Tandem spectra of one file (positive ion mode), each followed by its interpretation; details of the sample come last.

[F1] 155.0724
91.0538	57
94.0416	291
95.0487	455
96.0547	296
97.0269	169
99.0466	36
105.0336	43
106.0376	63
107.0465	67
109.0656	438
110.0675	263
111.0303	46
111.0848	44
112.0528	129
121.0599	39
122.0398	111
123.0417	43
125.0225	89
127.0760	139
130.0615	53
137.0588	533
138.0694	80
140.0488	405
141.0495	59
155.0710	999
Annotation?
Composition C8H11O3+; not identified further. tR 2.4 min.

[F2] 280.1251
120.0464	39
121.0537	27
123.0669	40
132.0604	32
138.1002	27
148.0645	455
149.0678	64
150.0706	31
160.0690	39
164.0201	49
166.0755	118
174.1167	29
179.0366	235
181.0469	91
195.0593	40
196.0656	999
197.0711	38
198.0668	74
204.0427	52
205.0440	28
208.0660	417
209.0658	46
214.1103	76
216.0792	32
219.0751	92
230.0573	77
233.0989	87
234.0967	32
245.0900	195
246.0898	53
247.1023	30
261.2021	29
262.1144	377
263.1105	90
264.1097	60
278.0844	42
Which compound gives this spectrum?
Likely formula C12H17N5OS ([M+H]+, ion C12H18N5OS+). tR 2.8 min.
Candidates for C12H17N5OS [M+H]+, with the chance of each: CSc1nc(NCC=C(C)CO)c2c(ncn2C)n1, p=0.14; none of these, p=0.86

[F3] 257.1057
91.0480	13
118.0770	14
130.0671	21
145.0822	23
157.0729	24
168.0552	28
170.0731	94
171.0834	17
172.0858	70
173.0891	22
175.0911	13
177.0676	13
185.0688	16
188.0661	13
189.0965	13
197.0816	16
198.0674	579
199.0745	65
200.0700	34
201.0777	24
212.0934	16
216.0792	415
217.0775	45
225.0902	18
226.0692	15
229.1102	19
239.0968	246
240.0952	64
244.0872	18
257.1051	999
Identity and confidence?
Composition C13H13N4O2+; not identified further. tR 2.8 min.

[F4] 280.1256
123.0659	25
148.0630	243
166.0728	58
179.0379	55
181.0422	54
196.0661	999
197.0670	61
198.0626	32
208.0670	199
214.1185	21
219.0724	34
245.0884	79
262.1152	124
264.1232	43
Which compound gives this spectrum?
Likely formula C12H17N5OS ([M+H]+, ion C12H18N5OS+). tR 2.9 min.

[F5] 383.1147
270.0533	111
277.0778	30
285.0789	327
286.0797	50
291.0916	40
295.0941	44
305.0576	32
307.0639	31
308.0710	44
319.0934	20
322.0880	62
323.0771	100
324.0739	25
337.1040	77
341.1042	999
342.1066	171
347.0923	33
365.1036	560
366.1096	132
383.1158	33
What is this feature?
Likely formula C21H18O7 ([M+H]+, ion C21H19O7+). tR 3.4 min.

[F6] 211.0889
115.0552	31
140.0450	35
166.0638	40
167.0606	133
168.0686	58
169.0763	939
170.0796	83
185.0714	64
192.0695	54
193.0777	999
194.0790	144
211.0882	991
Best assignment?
1-acetyl beta carboline, CC(=O)c1nccc2c1[nH]c1ccccc12; C13H10N2O, [M+H]+. No standard was run. Likely class: Harmala alkaloids. tR 3.8 min.
Candidates for C13H10N2O [M+H]+, with the chance of each: 1-acetyl beta carboline, CC(=O)c1nccc2c1[nH]c1ccccc12, p=0.94; none of these, p=0.06

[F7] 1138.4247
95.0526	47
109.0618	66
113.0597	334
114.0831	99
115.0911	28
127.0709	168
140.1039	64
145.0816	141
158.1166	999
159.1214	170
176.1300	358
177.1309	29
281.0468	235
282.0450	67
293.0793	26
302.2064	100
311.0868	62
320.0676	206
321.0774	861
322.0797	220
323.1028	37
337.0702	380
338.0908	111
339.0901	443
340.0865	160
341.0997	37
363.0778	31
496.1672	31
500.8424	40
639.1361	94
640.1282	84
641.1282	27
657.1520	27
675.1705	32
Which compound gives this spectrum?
Unassigned. tR 3.9 min.

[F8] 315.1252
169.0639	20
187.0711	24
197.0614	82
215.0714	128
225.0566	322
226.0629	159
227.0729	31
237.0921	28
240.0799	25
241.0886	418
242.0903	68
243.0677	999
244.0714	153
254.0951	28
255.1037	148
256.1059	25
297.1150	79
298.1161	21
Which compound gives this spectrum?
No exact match. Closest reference: Metamycin A, CC(=O)C1c2cc3cccc(O)c3c(O)c2C(=O)CC1(O)C(C)C ([M+H]+ 329.1384), shifted by -14.0157 (-CH2). So [M+H]+ of C18H18O5. The link is tentative. tR 4.0 min.

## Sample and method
Source given for the study: Actinomyces
Acquired on: micrOTOF-Q II
Data set: Marine Actinos including LomC and Lym standards
MassIVE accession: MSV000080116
